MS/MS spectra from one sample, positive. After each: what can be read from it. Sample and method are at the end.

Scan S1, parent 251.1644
> 85.0649 <39> (C5H9O+ (loss of C10H14O2))
> 95.0856 <24> (C7H11+ (loss of C8H12O3))
> 105.0699 <26> (C8H9+ (loss of C7H14O3))
> 107.0855 <33> (C8H11+ (loss of C7H12O3))
> 109.1013 <25> (C8H13+ (loss of C7H10O3))
> 131.0855 <24> (C10H11+ (loss of C5H12O3))
> 133.1012 <23> (C10H13+ (loss of C5H10O3))
> 145.1012 <28> (C11H13+ (loss of C4H10O3))
> 149.0961 <25> (C10H13O+ (loss of C5H10O2))
> 163.1118 <23> (C11H15O+ (loss of C4H8O2))
> 173.1327 <24> (C13H17+ (loss of C2H6O3))
> 175.1118 <27> (C12H15O+ (loss of C3H8O2))
> 191.1066 <23> (C12H15O2+ (loss of C3H8O))
> 205.1225 <26> (C13H17O2+ (loss of C2H6O))
> 205.1588 <27> (C14H21O+ (loss of CH2O2))
> 215.1433 <24> (C15H19O+ (loss of 2 H2O))
> 233.1537 <65> (C15H21O2+ (loss of H2O))
> 251.1639 <100> (precursor)
Result: Likely formula C15H22O3 ([M+H]+, ion C15H23O3+). Estimated probability 0.91. RT 467 s.

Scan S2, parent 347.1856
> 95.0855 <16> (C7H11+)
> 107.0856 <19> (C8H11+)
> 119.0855 <17> (C9H11+)
> 133.1013 <15> (C10H13+)
> 135.0801 <21>
> 149.0962 <19> (C10H13O+ (loss of C10H14O4))
> 159.1170 <17> (C12H15+ (loss of C8H12O5))
> 171.1167 <18> (C13H15+ (loss of C7H12O5))
> 175.1120 <16> (C12H15O+ (loss of C8H12O4))
> 213.1277 <17> (C15H17O+ (loss of C5H10O4))
> 269.1537 <17> (C18H21O2+ (loss of C2H6O3))
> 283.1693 <35> (C19H23O2+ (loss of CH2O2 + H2O))
> 287.1644 <20> (C18H23O3+ (loss of C2H4O2))
> 301.1800 <39> (C19H25O3+ (loss of CH2O2))
> 311.1643 <25> (C20H23O3+ (loss of 2 H2O))
> 329.1379 <20>
> 329.1749 <54> (C20H25O4+ (loss of H2O))
> 347.1848 <100> (precursor)
Result: Ion formula C20H27O5+; adduct and structure open. Estimated probability 1.00. RT 467 s.

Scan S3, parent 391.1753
> 93.0699 <10> (C7H9+)
> 95.0855 <12> (C7H11+)
> 107.0855 <16> (C8H11+)
> 109.0647 <9> (C7H9O+)
> 109.1013 <11> (C8H13+)
> 121.1013 <11>
> 123.0806 <10>
> 145.1009 <10> (C11H13+)
> 149.0234 <100> (C8H5O3+)
> 159.1171 <10> (C12H15+)
> 167.0337 <10> (C8H7O4+)
> 313.1436 <14> (C19H21O4+ (loss of C2H6O3))
> 327.1959 <9>
> 331.1538 <10> (C19H23O5+ (loss of C2H4O2))
> 355.1905 <11>
> 373.1633 <14>
> 373.2016 <23>
> 391.1735 <35> (precursor)
Result: Ion formula C21H27O7+; adduct and structure open. Estimated probability 0.95. RT 470 s.

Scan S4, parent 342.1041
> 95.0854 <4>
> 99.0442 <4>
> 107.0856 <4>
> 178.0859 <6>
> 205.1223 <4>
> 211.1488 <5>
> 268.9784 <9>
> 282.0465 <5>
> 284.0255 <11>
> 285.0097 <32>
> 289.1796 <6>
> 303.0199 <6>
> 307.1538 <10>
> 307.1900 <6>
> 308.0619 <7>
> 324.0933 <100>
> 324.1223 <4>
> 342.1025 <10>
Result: Unassigned. RT 471 s.

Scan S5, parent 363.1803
> 81.0701 <31> (C6H9+)
> 95.0854 <35> (C7H11+)
> 107.0857 <42> (C8H11+)
> 109.0648 <31> (C7H9O+)
> 119.0855 <37> (C9H11+)
> 171.1166 <31> (C13H15+ (loss of C7H12O6))
> 213.1274 <33> (C15H17O+ (loss of C5H10O5))
> 241.1221 <45> (C16H17O2+ (loss of C4H10O4))
> 257.1537 <38> (C17H21O2+ (loss of C3H6O4))
> 259.1331 <36> (C16H19O3+ (loss of C4H8O3))
> 259.1695 <48> (C17H23O2+ (loss of C3H4O4))
> 299.1640 <57> (C19H23O3+ (loss of CH2O2 + H2O))
> 301.1796 <90> (C19H25O3+ (loss of CH2O3))
> 317.1746 <48> (C19H25O4+ (loss of CH2O2))
> 327.1587 <42> (C20H23O4+ (loss of 2 H2O))
> 345.1696 <100> (C20H25O5+ (loss of H2O))
> 345.2066 <43>
> 363.1792 <96> (precursor)
Result: Ion formula C20H27O6+; adduct and structure open. Estimated probability 1.00. RT 471 s.

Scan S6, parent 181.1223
> 79.0543 <1> (C6H7+ (loss of C5H10O2))
> 81.0700 <2> (C6H9+ (loss of C5H8O2))
> 93.0698 <4> (C7H9+ (loss of C4H8O2))
> 95.0854 <6> (C7H11+ (loss of C4H6O2))
> 107.0854 <11> (C8H11+ (loss of C3H6O2))
> 109.1011 <1> (C8H13+ (loss of C3H4O2))
> 119.0854 <1> (C9H11+ (loss of C2H6O2))
> 121.0648 <1> (C8H9O+ (loss of C3H8O))
> 121.1010 <7>
> 123.0803 <2>
> 125.0596 <2> (C7H9O2+ (loss of C4H8))
> 135.1167 <24> (C10H15+ (loss of CH2O2))
> 137.1323 <1> (C10H17+ (loss of CO2))
> 139.0752 <4> (C8H11O2+ (loss of C3H6))
> 145.1010 <6> (C11H13+ (loss of 2 H2O))
> 153.1272 <1> (C10H17O+ (loss of CO))
> 163.1116 <20> (C11H15O+ (loss of H2O))
> 181.1221 <100> (precursor)
Result: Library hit: Dihydroactinidiolide; C11H16O2; [M+H]+; CC1(C)CCCC2(C)OC(=O)C=C12. Stereochemistry is not determined. RT 472 s.

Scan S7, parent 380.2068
> 171.1165 <7> (C13H15+)
> 187.1482 <8> (C14H19+ (loss of C6H11NO6))
> 203.1062 <10> (C13H15O2+ (loss of C7H15NO4))
> 213.1272 <12> (C15H17O+ (loss of C5H13NO5))
> 231.1381 <7> (C15H19O2+ (loss of C5H11NO4))
> 241.1223 <23>
> 257.1536 <9> (C17H21O2+ (loss of C3H9NO4))
> 259.1330 <29> (C16H19O3+ (loss of C4H11NO3))
> 259.1692 <32> (C17H23O2+ (loss of C3H7NO4))
> 271.1693 <9> (C18H23O2+ (loss of C2H7NO4))
> 283.1693 <17> (C19H23O2+ (loss of CH7NO4))
> 285.1483 <9> (C18H21O3+ (loss of C2H9NO3))
> 299.1640 <17> (C19H23O3+ (loss of CH7NO3))
> 301.1798 <87> (C19H25O3+ (loss of CH5NO3))
> 317.1745 <24> (C19H25O4+ (loss of CH5NO2))
> 327.1593 <16> (C20H23O4+ (loss of 2 H2O + NH3))
> 345.1695 <100> (C20H25O5+ (loss of H2O + NH3))
> 363.1803 <57> (C20H27O6+ (loss of NH3))
Result: Likely formula C20H26O6 ([M+NH4]+, ion C20H30NO6+). Estimated probability 0.99. RT 472 s.

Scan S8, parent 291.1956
> 93.0699 <11> (C7H9+ (loss of C11H18O3))
> 95.0855 <11> (C7H11+ (loss of C11H16O3))
> 107.0855 <14> (C8H11+ (loss of C10H16O3))
> 109.0648 <11> (C7H9O+ (loss of C11H18O2))
> 119.0854 <7> (C9H11+ (loss of C9H16O3))
> 121.1010 <6>
> 135.0803 <100>
> 137.0960 <16> (C9H13O+ (loss of C9H14O2))
> 145.1011 <7> (C11H13+ (loss of C7H14O3))
> 149.0961 <7> (C10H13O+ (loss of C8H14O2))
> 151.0753 <7> (C9H11O2+ (loss of C9H16O))
> 171.1165 <5> (C13H15+ (loss of C5H12O3))
> 175.1117 <5> (C12H15O+ (loss of C6H12O2))
> 189.1272 <7> (C13H17O+ (loss of C5H10O2))
> 215.1430 <7> (C15H19O+ (loss of C3H8O2))
> 231.1741 <8> (C16H23O+ (loss of C2H4O2))
> 233.1534 <5> (C15H21O2+ (loss of C3H6O))
> 273.1850 <7> (C18H25O2+ (loss of H2O))
Result: Ion formula C18H27O3+; adduct and structure open. Estimated probability 1.00. RT 473 s.

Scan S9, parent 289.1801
> 95.0491 <17> (C6H7O+ (loss of C12H18O2))
> 109.0648 <49> (C7H9O+ (loss of C11H16O2))
> 109.1012 <20> (C8H13+ (loss of C10H12O3))
> 137.0962 <8> (C9H13O+ (loss of C9H12O2))
> 140.0260 <15>
> 151.0753 <100> (C9H11O2+ (loss of C9H14O))
> 165.0546 <7> (C9H9O3+ (loss of C9H16))
> 175.0753 <8> (C11H11O2+ (loss of C7H14O))
> 187.1117 <6> (C13H15O+ (loss of C5H10O2))
> 203.1427 <7> (C14H19O+ (loss of C4H6O2))
> 226.0902 <9>
> 229.1219 <7> (C15H17O2+ (loss of C3H8O))
> 231.1021 <7> (C14H15O3+ (loss of C4H10))
> 231.1377 <13> (C15H19O2+ (loss of C3H6O))
> 261.0585 <7>
> 271.1328 <11>
> 271.1693 <10> (C18H23O2+ (loss of H2O))
> 289.1796 <28> (precursor)
Result: Ion formula C18H25O3+; adduct and structure open. Estimated probability 1.00. RT 474 s.

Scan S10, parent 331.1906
> 95.0856 <14> (C7H11+)
> 107.0855 <15> (C8H11+)
> 109.0648 <12> (C7H9O+)
> 109.1012 <13> (C8H13+)
> 119.0853 <15> (C9H11+)
> 121.1010 <12>
> 133.1011 <14> (C10H13+ (loss of C10H14O4))
> 145.1012 <13> (C11H13+ (loss of C9H14O4))
> 173.0962 <12> (C12H13O+ (loss of C8H14O3))
> 267.1744 <20> (C19H23O+ (loss of CH2O2 + H2O))
> 271.1331 <16> (C17H19O3+ (loss of C3H8O))
> 271.1692 <19> (C18H23O2+ (loss of C2H4O2))
> 285.1495 <15>
> 285.1852 <31> (C19H25O2+ (loss of CH2O2))
> 295.1696 <18> (C20H23O2+ (loss of 2 H2O))
> 313.1449 <26>
> 313.1801 <47> (C20H25O3+ (loss of H2O))
> 331.1902 <100> (precursor)
Result: Ion formula C20H27O4+; adduct and structure open. Estimated probability 1.00. RT 475 s.

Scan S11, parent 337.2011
> 81.0700 <12> (C6H9+)
> 93.0700 <12> (C7H9+)
> 95.0855 <15> (C7H11+)
> 97.0285 <21> (C5H5O2+)
> 107.0856 <14> (C8H11+)
> 109.1013 <14> (C8H13+)
> 119.0855 <13> (C9H11+)
> 121.1013 <13>
> 123.0803 <14>
> 133.1011 <12> (C10H13+)
> 151.0754 <34> (C9H11O2+ (loss of C10H18O3))
> 175.1120 <11> (C12H15O+ (loss of C7H14O4))
> 189.1273 <15> (C13H17O+ (loss of C6H12O4))
> 207.1378 <16> (C13H19O2+ (loss of C6H10O3))
> 235.1330 <80> (C14H19O3+ (loss of C5H10O2))
> 305.1750 <14> (C18H25O4+ (loss of CH4O))
> 319.1911 <22> (C19H27O4+ (loss of H2O))
> 337.2014 <100> (precursor)
Result: Ion formula C19H29O5+; adduct and structure open. Estimated probability 1.00. RT 475 s.

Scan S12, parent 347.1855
> 95.0856 <23> (C7H11+)
> 107.0855 <25> (C8H11+)
> 119.0854 <19> (C9H11+)
> 121.1009 <18>
> 133.1013 <18> (C10H13+)
> 135.0804 <18>
> 145.1012 <18> (C11H13+)
> 151.0754 <41> (C9H11O2+ (loss of C11H16O3))
> 159.1167 <18> (C12H15+ (loss of C8H12O5))
> 241.1588 <22> (C17H21O+ (loss of C3H6O4))
> 269.1536 <24> (C18H21O2+ (loss of C2H6O3))
> 283.1694 <35> (C19H23O2+ (loss of CH2O2 + H2O))
> 287.1644 <27> (C18H23O3+ (loss of C2H4O2))
> 301.1802 <33> (C19H25O3+ (loss of CH2O2))
> 311.1642 <31> (C20H23O3+ (loss of 2 H2O))
> 329.1382 <20>
> 329.1747 <72> (C20H25O4+ (loss of H2O))
> 347.1849 <100> (precursor)
Result: Ion formula C20H27O5+; adduct and structure open. Estimated probability 1.00. RT 476 s.

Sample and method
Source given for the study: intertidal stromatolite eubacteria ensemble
Acquired on: Q Exactive
Study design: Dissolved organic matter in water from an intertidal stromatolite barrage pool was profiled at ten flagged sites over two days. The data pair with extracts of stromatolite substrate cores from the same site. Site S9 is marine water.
Material: pool water (dissolved organic matter)
Extract: methanol (100%)
Method: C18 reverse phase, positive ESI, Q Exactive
Site: S5
Setting: stromatolite barrage pool
Title: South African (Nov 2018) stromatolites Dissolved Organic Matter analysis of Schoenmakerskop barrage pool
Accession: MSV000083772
